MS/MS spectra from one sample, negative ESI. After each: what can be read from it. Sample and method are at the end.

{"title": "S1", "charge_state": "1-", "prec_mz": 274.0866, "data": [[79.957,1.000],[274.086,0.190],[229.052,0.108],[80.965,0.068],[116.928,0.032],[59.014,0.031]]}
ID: C10H16N3O4S-; most likely C10H17N3O4S as [M-H]-. No structure assigned. Estimated probability 0.99. RT 621 s. Collision energy 35.
Peak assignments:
  m/z 80.965 HO3S- loss of C10H15N3O
  m/z 229.052 C8H11N3O3S-•
  m/z 274.086 C10H16N3O4S- (precursor)
Possible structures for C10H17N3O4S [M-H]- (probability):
  Nc1ccc(N(CCO)CCS(=O)(=O)O)cc1N (in silico) 0.19
  not listed 0.81

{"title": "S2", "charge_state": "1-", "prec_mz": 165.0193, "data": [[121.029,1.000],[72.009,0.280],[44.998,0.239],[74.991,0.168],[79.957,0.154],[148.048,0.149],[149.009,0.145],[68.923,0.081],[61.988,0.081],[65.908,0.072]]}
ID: C8H5O4-; most likely C8H6O4 as [M-H]-. No structure assigned. Estimated probability 0.99. RT 621 s. Collision energy 35.
Peak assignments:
  m/z 44.998 CHO2- loss of C7H4O2
  m/z 121.029 C7H5O2- loss of CO2

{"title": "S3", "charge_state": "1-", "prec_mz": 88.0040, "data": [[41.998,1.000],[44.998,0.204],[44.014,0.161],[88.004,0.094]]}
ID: Ion formula C2H2NO3-; adduct and structure open. Estimated probability 1.00. RT 623 s. Collision energy 35.
Peak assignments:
  m/z 41.998 CNO- loss of CH2O2
  m/z 44.014 CH2NO- loss of CO2
  m/z 44.998 CHO2- loss of HNCO
  m/z 88.004 C2H2NO3- (precursor)

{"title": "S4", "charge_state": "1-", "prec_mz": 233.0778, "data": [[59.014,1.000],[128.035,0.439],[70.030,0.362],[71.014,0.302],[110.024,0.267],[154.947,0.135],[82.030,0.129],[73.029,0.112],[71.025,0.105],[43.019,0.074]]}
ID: C8H13N2O6-; most likely C8H14N2O6 as [M-H]-. No structure assigned. Estimated probability 0.87. RT 637 s. Collision energy 35.
Peak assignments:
  m/z 43.019 C2H3O- loss of C6H10N2O5
  m/z 59.014 C2H3O2- loss of C6H10N2O4
  m/z 70.030 C3H4NO- loss of C5H9NO5
  m/z 71.014 C3H3O2- loss of C5H10N2O4
  m/z 71.025 C2H3N2O- loss of C6H10O5
  m/z 73.029 C3H5O2- loss of C5H8N2O4
  m/z 82.030 C4H4NO- loss of C4H9NO5
  m/z 110.024 C5H4NO2- loss of C3H9NO4
  m/z 128.035 C5H6NO3- loss of C3H7NO3

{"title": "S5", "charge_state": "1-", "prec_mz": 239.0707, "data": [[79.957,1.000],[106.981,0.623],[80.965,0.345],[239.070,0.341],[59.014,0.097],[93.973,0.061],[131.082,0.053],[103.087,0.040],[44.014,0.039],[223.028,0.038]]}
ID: C7H15N2O5S-; most likely C7H16N2O5S as [M-H]-. No structure assigned. Estimated probability 0.99. RT 645 s. Collision energy 35.
Peak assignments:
  m/z 59.014 C2H3O2- loss of C5H12N2O3S
  m/z 80.965 HO3S- loss of C7H14N2O2
  m/z 106.981 C2H3O3S- loss of C5H12N2O2
  m/z 131.082 C5H11N2O2- loss of C2H4O3S
  m/z 239.070 C7H15N2O5S- (precursor)

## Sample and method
Organism or sample type: Homo sapiens
Mass spectrometer: Thermo Orbitrap Fusion Lumos Tribrid
Study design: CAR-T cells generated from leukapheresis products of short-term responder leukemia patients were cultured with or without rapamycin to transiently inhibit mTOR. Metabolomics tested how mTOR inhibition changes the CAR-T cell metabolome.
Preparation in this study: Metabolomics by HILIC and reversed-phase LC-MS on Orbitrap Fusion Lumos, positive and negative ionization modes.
Sample: treatment: rapamycin (mTOR inhibitor); material: CAR-T cells; health: leukemia, short-term responder to CD19 CAR T therapy; method: HILIC negative mode
Data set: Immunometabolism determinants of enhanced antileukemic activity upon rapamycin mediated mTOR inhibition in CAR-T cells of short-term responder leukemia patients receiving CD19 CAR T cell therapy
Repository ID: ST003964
